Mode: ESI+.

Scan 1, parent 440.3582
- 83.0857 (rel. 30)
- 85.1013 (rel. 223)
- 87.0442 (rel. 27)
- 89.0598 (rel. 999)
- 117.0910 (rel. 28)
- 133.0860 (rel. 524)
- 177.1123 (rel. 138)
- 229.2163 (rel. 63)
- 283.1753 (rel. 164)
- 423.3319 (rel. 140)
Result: C22H50NO7+; most likely C22H46O7 as [M+NH4]+. No structure assigned. Likely class: Organooxygen compounds. Confidence 0.99. It comes off at 10.4 min.
Assigned peaks: 85.1013: C6H13+; 89.0598: C4H9O2+; 177.1123: C8H17O4+; 229.2163: C14H29O2+; 283.1753: C12H27O7+; 423.3319: C22H47O7+
Structure candidates for C22H46O7 [M+NH4]+, most likely first: CCCCCCCCCCOCCOCCOCCOCCOCCOCCO 45%; CC(C)CCCCCCCOCCOCCOCCOCCOCCOCCO 6%; not listed 49%

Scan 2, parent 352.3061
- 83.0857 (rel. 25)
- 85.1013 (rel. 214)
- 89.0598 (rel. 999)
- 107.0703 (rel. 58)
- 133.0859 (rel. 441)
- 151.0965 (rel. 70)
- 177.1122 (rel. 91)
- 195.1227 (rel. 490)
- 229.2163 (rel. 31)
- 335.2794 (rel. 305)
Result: C18H42NO5+; most likely C18H38O5 as [M+NH4]+. No structure assigned. Likely class: Organooxygen compounds. Confidence 0.99. It comes off at 10.4 min.
Assigned peaks: 85.1013: C6H13+; 107.0703: C4H11O3+; 151.0965: C6H15O4+; 195.1227: C8H19O5+; 335.2794: C18H39O5+
Structure candidates for C18H38O5 [M+NH4]+, most likely first: 2-[2-[2-(2-decoxyethoxy)ethoxy]ethoxy]ethanol, CCCCCCCCCCOCCOCCOCCOCCO 37%; 2-[2-[2-[2-(8-methylnonoxy)ethoxy]ethoxy]ethoxy]ethanol, CC(C)CCCCCCCOCCOCCOCCOCCO 5%; not listed 58%

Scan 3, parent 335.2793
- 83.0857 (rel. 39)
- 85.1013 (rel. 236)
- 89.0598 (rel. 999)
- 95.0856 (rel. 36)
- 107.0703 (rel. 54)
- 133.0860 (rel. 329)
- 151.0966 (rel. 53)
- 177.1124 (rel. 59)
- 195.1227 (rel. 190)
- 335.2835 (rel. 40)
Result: C18H39O5+; most likely C18H38O5 as [M+H]+. No structure assigned. Likely class: Organooxygen compounds. Confidence 0.97. It comes off at 10.4 min.
Assigned peaks: 85.1013: C6H13+; 107.0703: C4H11O3+; 151.0966: C6H15O4+; 195.1227: C8H19O5+
Structure candidates for C18H38O5 [M+H]+, most likely first: 2-[2-[2-(2-decoxyethoxy)ethoxy]ethoxy]ethanol, CCCCCCCCCCOCCOCCOCCOCCO 30%; 2-[2-[2-[2-(3-methylnonoxy)ethoxy]ethoxy]ethoxy]ethanol, CCCCCCC(C)CCOCCOCCOCCOCCO 7%; 2-[2-[2-[2-(8-methylnonoxy)ethoxy]ethoxy]ethoxy]ethanol, CC(C)CCCCCCCOCCOCCOCCOCCO 6%; 2-[2-[2-[2-(7-methylnonoxy)ethoxy]ethoxy]ethoxy]ethanol, CCC(C)CCCCCCOCCOCCOCCOCCO 3%; not listed 54%

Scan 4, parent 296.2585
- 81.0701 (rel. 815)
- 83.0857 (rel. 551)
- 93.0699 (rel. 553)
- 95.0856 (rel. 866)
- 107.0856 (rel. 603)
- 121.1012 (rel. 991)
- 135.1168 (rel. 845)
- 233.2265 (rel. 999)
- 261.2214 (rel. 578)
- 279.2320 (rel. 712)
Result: Composition C18H34NO2+; not identified further. Confidence 0.98. It comes off at 10.4 min.
Assigned peaks: 81.0701: C6H9+; 83.0857: C6H11+; 93.0699: C7H9+; 95.0856: C7H11+; 107.0856: C8H11+; 135.1168: C10H15+; 233.2265: C17H29+; 261.2214: C18H29O+; 279.2320: C18H31O2+

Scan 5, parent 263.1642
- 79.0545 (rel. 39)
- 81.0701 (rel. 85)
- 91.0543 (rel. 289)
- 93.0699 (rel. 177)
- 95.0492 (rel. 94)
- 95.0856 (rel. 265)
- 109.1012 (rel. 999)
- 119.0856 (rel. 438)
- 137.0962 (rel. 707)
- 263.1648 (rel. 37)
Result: Composition C16H23O3+; not identified further. Confidence 1.00. It comes off at 10.5 min.
Assigned peaks: 81.0701: C6H9+; 91.0543: C7H7+; 93.0699: C7H9+; 95.0492: C6H7O+; 95.0856: C7H11+; 109.1012: C8H13+; 119.0856: C9H11+; 137.0962: C9H13O+; 263.1648: C16H23O3+ precursor

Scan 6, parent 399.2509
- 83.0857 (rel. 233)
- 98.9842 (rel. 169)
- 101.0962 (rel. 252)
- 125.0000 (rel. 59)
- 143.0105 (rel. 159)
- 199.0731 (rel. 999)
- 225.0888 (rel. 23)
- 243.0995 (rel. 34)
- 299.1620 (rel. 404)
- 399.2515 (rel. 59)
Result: [M+H]+, C18H39O7P, CCCCOCCOP(=O)(OCCOCCCC)OCCOCCCC, Tri(butoxyethyl)phosphate [level 2]. (Organic acids and derivatives / Organic phosphoric acids and derivatives). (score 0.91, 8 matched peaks). It comes off at 10.5 min.
Assigned peaks: 83.0857: C6H11+; 98.9842: H4O4P+; 101.0962: C6H13O+ from *CCOCCCC; 125.0000: C2H6O4P+; 143.0105: C2H8O5P+; 199.0731: C6H16O5P+; 225.0888: C8H18O5P+; 243.0995: C8H20O6P+; 299.1620: C12H28O6P+ from *OP(=O)(OCCOCCCC)OCCOCCCC; 399.2515: C18H40O7P+ precursor

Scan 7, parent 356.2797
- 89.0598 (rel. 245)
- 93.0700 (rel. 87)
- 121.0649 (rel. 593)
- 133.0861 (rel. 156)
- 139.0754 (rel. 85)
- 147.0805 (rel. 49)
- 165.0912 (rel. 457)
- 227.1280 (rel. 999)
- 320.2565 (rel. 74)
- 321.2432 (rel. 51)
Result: Composition C20H38NO4+; not identified further. Likely class: Benzene and substituted derivatives. Confidence 1.00. It comes off at 10.5 min.
Assigned peaks: 93.0700: C7H9+; 121.0649: C8H9O+; 139.0754: C8H11O2+; 147.0805: C10H11O+; 165.0912: C10H13O2+; 227.1280: C12H19O4+; 321.2432: C20H33O3+

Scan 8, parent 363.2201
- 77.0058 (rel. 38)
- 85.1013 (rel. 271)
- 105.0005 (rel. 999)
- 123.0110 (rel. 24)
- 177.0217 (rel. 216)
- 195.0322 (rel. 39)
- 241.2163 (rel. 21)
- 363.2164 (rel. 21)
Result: C18H35O5S+; most likely C18H34O5S as [M+H]+. No structure assigned. Likely class: Carboxylic acids and derivatives. Confidence 0.98. It comes off at 10.5 min.
Assigned peaks: 85.1013: C6H13+; 105.0005: C3H5O2S+; 177.0217: C6H9O4S+; 363.2164: C18H35O5S+ precursor
Structure candidates for C18H34O5S [M+H]+, most likely first: CCCCCCCCCCCCOC(=O)CCS(=O)CCC(=O)O (in silico) 12%; not listed 88%

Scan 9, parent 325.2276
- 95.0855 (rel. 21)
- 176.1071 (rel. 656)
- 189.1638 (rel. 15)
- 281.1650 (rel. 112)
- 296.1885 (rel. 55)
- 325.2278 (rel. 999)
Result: Composition C21H29N2O+; not identified further. Likely class: Benzene and substituted derivatives. Confidence 1.00. It comes off at 10.5 min.
Assigned peaks: 176.1071: C11H14NO+; 281.1650: C18H21N2O+; 325.2278: C21H29N2O+ precursor

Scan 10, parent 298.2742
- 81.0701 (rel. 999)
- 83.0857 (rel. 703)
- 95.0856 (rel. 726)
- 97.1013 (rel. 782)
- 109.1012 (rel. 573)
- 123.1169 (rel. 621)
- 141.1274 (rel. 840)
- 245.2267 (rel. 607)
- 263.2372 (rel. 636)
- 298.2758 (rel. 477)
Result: Composition C18H36NO2+; not identified further. Likely class: Fatty Acyls. Confidence 1.00. It comes off at 10.5 min.
Assigned peaks: 81.0701: C6H9+; 83.0857: C6H11+; 95.0856: C7H11+; 97.1013: C7H13+; 109.1012: C8H13+; 123.1169: C9H15+; 141.1274: C9H17O+; 245.2267: C18H29+; 263.2372: C18H31O+; 298.2758: C18H36NO2+ precursor

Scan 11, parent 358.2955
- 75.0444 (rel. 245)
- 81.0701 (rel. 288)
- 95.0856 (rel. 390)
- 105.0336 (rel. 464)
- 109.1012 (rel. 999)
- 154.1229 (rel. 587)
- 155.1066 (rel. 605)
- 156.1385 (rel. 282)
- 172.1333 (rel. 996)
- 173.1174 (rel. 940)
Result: Composition C20H40NO4+; not identified further. Confidence 0.93. It comes off at 10.6 min.
Assigned peaks: 75.0444: C3H7O2+; 81.0701: C6H9+; 95.0856: C7H11+; 105.0336: C7H5O+; 109.1012: C8H13+; 154.1229: C9H16NO+; 155.1066: C9H15O2+; 156.1385: C9H18NO+; 172.1333: C9H18NO2+; 173.1174: C9H17O3+

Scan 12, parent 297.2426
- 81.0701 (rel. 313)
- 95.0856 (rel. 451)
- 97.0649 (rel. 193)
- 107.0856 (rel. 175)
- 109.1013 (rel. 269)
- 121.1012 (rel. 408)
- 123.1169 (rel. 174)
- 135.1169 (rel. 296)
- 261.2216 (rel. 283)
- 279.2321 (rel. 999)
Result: Composition C18H33O3+; not identified further. Confidence 1.00. It comes off at 10.6 min.
Assigned peaks: 81.0701: C6H9+; 95.0856: C7H11+; 97.0649: C6H9O+; 107.0856: C8H11+; 109.1013: C8H13+; 123.1169: C9H15+; 135.1169: C10H15+; 261.2216: C18H29O+; 279.2321: C18H31O2+

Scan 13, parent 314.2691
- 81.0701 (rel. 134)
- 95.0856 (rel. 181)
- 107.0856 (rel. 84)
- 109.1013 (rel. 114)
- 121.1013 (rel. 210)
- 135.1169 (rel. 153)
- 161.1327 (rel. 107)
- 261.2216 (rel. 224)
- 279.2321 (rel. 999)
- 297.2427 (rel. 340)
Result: Composition C18H36NO3+; not identified further. Confidence 1.00. It comes off at 10.6 min.
Assigned peaks: 81.0701: C6H9+; 95.0856: C7H11+; 107.0856: C8H11+; 109.1013: C8H13+; 135.1169: C10H15+; 161.1327: C12H17+; 261.2216: C18H29O+; 279.2321: C18H31O2+; 297.2427: C18H33O3+

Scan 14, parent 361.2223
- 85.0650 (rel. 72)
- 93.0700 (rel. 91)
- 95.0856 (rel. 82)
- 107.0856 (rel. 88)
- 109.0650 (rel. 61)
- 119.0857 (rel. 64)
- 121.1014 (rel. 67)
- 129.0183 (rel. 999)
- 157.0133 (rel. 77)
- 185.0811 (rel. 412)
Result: Tributyl citrate, CCCCOC(=O)CC(O)(CC(=O)OCCCC)C(=O)OCCCC or a close isomer (C18H32O7, [M+H]+). Confidence 0.93. It comes off at 10.6 min.
Assigned peaks: 85.0650: C5H9O+; 93.0700: C7H9+; 95.0856: C7H11+; 107.0856: C8H11+; 109.0650: C7H9O+; 119.0857: C9H11+; 129.0183: C5H5O4+; 157.0133: C6H5O5+; 185.0811: C9H13O4+
Structure candidates for C18H32O7 [M+H]+, most likely first: Tributyl citrate, CCCCOC(=O)CC(O)(CC(=O)OCCCC)C(=O)OCCCC 45%; tris(2-methylpropyl) 2-hydroxypropane-1,2,3-tricarboxylate, CC(C)COC(=O)CC(O)(CC(=O)OCC(C)C)C(=O)OCC(C)C 16%; CCCCOC(=O)CC(O)(CC(=O)OCC(CC)CCCC)C(=O)O 3%; CCCCOC(=O)CC(O)(CC(=O)OCC(C)C)C(=O)OCC(C)C 3%; not listed 33%

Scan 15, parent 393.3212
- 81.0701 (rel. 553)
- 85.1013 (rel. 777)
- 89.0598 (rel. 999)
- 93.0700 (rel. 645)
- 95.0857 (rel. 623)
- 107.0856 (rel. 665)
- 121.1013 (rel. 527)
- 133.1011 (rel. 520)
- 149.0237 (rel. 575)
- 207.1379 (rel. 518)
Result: C21H45O6+; most likely C21H44O6 as [M+H]+. No structure assigned. Likely class: Organooxygen compounds. Confidence 0.91. It comes off at 10.7 min.
Assigned peaks: 81.0701: C6H9+; 85.1013: C6H13+; 93.0700: C7H9+; 95.0857: C7H11+; 107.0856: C8H11+; 207.1379: C13H19O2+
Structure candidates for C21H44O6 [M+H]+, most likely first: 2-[2-[2-[2-(2-undecoxyethoxy)ethoxy]ethoxy]ethoxy]ethanol, CCCCCCCCCCCOCCOCCOCCOCCOCCO 37%; not listed 63%

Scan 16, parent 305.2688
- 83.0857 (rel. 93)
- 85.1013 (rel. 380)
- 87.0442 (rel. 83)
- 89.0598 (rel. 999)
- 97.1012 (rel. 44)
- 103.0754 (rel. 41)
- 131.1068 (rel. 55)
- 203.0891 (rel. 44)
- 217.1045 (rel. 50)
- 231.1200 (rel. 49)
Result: C17H37O4+; most likely C17H36O4 as [M+H]+. No structure assigned. Likely class: Organooxygen compounds. Confidence 0.98. It comes off at 10.7 min.
Assigned peaks: 83.0857: C6H11+; 85.1013: C6H13+; 87.0442: C4H7O2+; 97.1012: C7H13+; 103.0754: C5H11O2+; 131.1068: C7H15O2+
Structure candidates for C17H36O4 [M+H]+, most likely first: CCCCCCCCCCOCCOCCOCC(C)O (in silico) 17%; CCCCCCCCCCOCCOCCOCCCO (in silico) 3%; not listed 80%

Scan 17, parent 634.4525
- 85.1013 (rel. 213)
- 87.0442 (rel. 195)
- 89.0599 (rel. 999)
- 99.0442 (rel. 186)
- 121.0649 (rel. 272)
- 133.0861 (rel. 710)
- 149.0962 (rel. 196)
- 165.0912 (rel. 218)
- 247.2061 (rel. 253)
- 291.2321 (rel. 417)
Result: Level 3: C33H60O10 | [M+NH4]+ | Nonoxynol-9 or isomer | C(COc1ccc(CCCCCCCCC)cc1)OCCOCCOCCOCCOCCOCCOCCOCCO. (Benzenoids > Phenol ethers). It comes off at 10.7 min.
Assigned peaks: 85.1013: C6H13+; 87.0442: C4H7O2+; 89.0599: C4H9O2+; 121.0649: C8H9O+; 165.0912: C10H13O2+; 247.2061: C17H27O+; 291.2321: C19H31O2+

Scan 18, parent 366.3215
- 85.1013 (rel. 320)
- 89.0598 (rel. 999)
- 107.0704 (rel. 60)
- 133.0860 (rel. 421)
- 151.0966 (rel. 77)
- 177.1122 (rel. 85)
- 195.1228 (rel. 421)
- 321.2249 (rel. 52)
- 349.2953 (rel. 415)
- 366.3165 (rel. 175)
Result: C19H44NO5+; most likely C19H40O5 as [M+NH4]+. No structure assigned. Likely class: Organooxygen compounds. Confidence 0.97. It comes off at 10.8 min.
Assigned peaks: 85.1013: C6H13+; 107.0704: C4H11O3+; 151.0966: C6H15O4+; 195.1228: C8H19O5+; 349.2953: C19H41O5+
Structure candidates for C19H40O5 [M+NH4]+, most likely first: 2-[2-[2-(2-undecoxyethoxy)ethoxy]ethoxy]ethanol, CCCCCCCCCCCOCCOCCOCCOCCO 49%; not listed 51%

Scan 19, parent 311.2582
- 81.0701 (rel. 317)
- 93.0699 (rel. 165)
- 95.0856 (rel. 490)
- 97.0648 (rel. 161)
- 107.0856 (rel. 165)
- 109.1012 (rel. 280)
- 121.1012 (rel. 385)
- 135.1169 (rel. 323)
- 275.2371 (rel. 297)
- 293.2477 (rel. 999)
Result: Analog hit: FA 20:2 | [M+H]+ | delta +1.9793 | +O -CH2. (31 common, 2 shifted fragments) Likely C19H34O3, observed as [M+H]+. Treat the relationship as a lead only. It comes off at 10.8 min.
Assigned peaks: 81.0701: C6H9+; 93.0699: C7H9+; 95.0856: C7H11+; 97.0648: C6H9O+; 107.0856: C8H11+; 109.1012: C8H13+; 135.1169: C10H15+; 275.2371: C19H31O+; 293.2477: C19H33O2+

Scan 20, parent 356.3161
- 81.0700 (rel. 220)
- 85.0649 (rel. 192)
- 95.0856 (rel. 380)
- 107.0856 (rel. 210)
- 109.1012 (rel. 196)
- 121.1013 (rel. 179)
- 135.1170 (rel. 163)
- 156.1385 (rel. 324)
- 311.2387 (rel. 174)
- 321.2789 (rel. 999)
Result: Composition C21H42NO3+; not identified further. Confidence 1.00. It comes off at 10.8 min.
Assigned peaks: 81.0700: C6H9+; 85.0649: C5H9O+; 95.0856: C7H11+; 107.0856: C8H11+; 109.1012: C8H13+; 135.1170: C10H15+; 156.1385: C9H18NO+; 321.2789: C21H37O2+

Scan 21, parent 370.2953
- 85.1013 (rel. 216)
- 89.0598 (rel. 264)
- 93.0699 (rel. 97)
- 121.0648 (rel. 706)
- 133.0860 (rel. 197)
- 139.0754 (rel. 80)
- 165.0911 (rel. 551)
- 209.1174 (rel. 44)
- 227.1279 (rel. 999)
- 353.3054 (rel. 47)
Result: C21H40NO4+; most likely C21H36O4 as [M+NH4]+. No structure assigned. Likely class: Phenol ethers. Confidence 0.99. It comes off at 10.8 min.
Assigned peaks: 85.1013: C6H13+; 93.0699: C7H9+; 121.0648: C8H9O+; 139.0754: C8H11O2+; 165.0911: C10H13O2+; 227.1279: C12H19O4+
Structure candidates for C21H36O4 [M+NH4]+, most likely first: CCCCCCC(C)(C)c1ccc(OCCOCCOCCO)cc1 29%; not listed 71%

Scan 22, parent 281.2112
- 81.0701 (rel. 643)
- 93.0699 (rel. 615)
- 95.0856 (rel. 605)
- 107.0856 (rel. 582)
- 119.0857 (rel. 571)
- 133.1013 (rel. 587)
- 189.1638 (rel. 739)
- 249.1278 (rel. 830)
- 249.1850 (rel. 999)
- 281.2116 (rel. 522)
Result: Composition C17H29O3+; not identified further. Confidence 1.00. It comes off at 10.8 min.
Assigned peaks: 81.0701: C6H9+; 93.0699: C7H9+; 95.0856: C7H11+; 107.0856: C8H11+; 119.0857: C9H11+; 189.1638: C14H21+; 249.1850: C16H25O2+; 281.2116: C17H29O3+ precursor

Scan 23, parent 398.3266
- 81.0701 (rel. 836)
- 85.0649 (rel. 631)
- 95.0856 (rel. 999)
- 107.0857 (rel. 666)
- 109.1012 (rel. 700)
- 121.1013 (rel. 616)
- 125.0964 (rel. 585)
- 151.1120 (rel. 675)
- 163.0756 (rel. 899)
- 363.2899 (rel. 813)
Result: Tentative composition C23H44NO4+. Confidence 0.80. It comes off at 10.8 min.
Assigned peaks: 81.0701: C6H9+; 85.0649: C5H9O+; 95.0856: C7H11+; 107.0857: C8H11+; 109.1012: C8H13+; 125.0964: C8H13O+; 151.1120: C10H15O+; 163.0756: C10H11O2+; 363.2899: C23H39O3+

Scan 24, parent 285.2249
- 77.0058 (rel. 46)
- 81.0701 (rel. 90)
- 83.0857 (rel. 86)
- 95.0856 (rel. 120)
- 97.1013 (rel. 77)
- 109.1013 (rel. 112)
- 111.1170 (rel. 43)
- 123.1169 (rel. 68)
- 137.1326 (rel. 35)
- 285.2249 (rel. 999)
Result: C17H33OS+; most likely C17H32OS as [M+H]+. No structure assigned. Confidence 0.91. It comes off at 10.8 min.
Assigned peaks: 77.0058: C2H5OS+; 81.0701: C6H9+; 83.0857: C6H11+; 95.0856: C7H11+; 97.1013: C7H13+; 109.1013: C8H13+; 111.1170: C8H15+; 123.1169: C9H15+; 137.1326: C10H17+; 285.2249: C17H33OS+ precursor

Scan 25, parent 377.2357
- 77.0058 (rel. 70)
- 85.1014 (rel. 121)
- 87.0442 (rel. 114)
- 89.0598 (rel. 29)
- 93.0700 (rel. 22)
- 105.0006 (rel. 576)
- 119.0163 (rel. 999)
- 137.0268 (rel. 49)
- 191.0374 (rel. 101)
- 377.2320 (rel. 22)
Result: C19H37O5S+; most likely C19H36O5S as [M+H]+. No structure assigned. Likely class: Carboxylic acids and derivatives. Confidence 0.92. It comes off at 10.9 min.
Assigned peaks: 77.0058: C2H5OS+; 85.1014: C6H13+; 87.0442: C4H7O2+; 105.0006: C3H5O2S+; 119.0163: C4H7O2S+; 137.0268: C4H9O3S+; 191.0374: C7H11O4S+; 377.2320: C19H37O5S+ precursor

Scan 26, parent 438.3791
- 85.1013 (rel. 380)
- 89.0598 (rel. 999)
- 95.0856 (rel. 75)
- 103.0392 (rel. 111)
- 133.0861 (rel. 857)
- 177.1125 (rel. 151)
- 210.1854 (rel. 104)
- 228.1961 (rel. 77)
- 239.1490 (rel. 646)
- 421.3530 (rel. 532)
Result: C23H52NO6+; most likely C23H48O6 as [M+NH4]+. No structure assigned. Likely class: Organooxygen compounds. Confidence 0.95. It comes off at 10.9 min.
Assigned peaks: 85.1013: C6H13+; 95.0856: C7H11+; 103.0392: C4H7O3+; 210.1854: C13H24NO+; 228.1961: C13H26NO2+; 239.1490: C10H23O6+; 421.3530: C23H49O6+
Structure candidates for C23H48O6 [M+NH4]+, most likely first: 2-[2-[2-[2-(2-tridecoxyethoxy)ethoxy]ethoxy]ethoxy]ethanol, CCCCCCCCCCCCCOCCOCCOCCOCCOCCO 30%; not listed 70%

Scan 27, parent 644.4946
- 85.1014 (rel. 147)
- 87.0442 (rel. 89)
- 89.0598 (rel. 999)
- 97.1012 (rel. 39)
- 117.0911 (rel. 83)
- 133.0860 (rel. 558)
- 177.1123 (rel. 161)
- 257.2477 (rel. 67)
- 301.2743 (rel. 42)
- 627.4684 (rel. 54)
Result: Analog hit: Polidocanol | CCCCCCCCCCCCOCCOCCOCCOCCOCCOCCOCCOCCOCCO | [M+NH4]+ | delta +44.0262 | +C2H4O. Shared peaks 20, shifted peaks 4. Ion C32H70NO11+, neutral C32H66O11. The scaffold is a hypothesis. It comes off at 10.9 min.
Assigned peaks: 85.1014: C6H13+; 87.0442: C4H7O2+; 89.0598: C4H9O2+; 97.1012: C7H13+; 117.0911: C6H13O2+; 177.1123: C8H17O4+; 257.2477: C16H33O2+; 301.2743: C18H37O3+; 627.4684: C32H67O11+

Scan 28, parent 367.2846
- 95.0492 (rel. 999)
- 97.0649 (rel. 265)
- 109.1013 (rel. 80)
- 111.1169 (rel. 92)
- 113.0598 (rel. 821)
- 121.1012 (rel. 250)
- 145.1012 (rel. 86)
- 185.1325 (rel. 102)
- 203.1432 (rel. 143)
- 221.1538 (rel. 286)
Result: Composition C22H39O4+; not identified further. Confidence 0.95. It comes off at 10.9 min.
Assigned peaks: 95.0492: C6H7O+; 97.0649: C6H9O+; 109.1013: C8H13+; 111.1169: C8H15+; 113.0598: C6H9O2+; 185.1325: C14H17+; 221.1538: C14H21O2+

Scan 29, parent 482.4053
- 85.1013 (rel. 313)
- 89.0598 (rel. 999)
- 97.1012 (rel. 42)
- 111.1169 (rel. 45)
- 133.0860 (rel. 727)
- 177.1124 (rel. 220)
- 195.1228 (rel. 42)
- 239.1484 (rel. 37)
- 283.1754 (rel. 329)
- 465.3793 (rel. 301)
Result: C25H56NO7+; most likely C25H52O7 as [M+NH4]+. No structure assigned. Likely class: Organooxygen compounds. Confidence 0.98. It comes off at 10.9 min.
Assigned peaks: 85.1013: C6H13+; 97.1012: C7H13+; 111.1169: C8H15+; 195.1228: C8H19O5+; 283.1754: C12H27O7+; 465.3793: C25H53O7+
Structure candidates for C25H52O7 [M+NH4]+, most likely first: CCCCCCCCCCCCCOCCOCCOCCOCCOCCOCCO 30%; CC(C)CCCCCCCCCCOCCOCCOCCOCCOCCOCCO 9%; not listed 61%

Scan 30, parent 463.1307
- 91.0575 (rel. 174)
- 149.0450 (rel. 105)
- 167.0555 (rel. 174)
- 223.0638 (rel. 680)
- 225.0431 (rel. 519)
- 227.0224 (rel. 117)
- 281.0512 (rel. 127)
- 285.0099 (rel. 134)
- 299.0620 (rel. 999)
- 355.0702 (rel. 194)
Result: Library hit: O=S(=O)(c1cccc2c1CC(C(=O)O)C2)N1C(C)CN(c2ccc(OC(F)(F)F)cc2)CC1C; C23H25F3N2O5S; [M+H-2H2O]+. It comes off at 11.0 min.
Assigned peaks: 91.0575: C4H11S+; 299.0620: C16H9F2N2O2+; 355.0702: C19H10F3N2O2+

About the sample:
Source given for the study: environmental samples
Instrument: Q Exactive
Study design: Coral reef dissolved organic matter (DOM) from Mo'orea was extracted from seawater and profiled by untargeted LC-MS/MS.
Setting: coral reef, Mo'orea
Material: seawater DOM (PPL extract)
Method: Q Exactive LC-MS/MS, PPL extract
Title: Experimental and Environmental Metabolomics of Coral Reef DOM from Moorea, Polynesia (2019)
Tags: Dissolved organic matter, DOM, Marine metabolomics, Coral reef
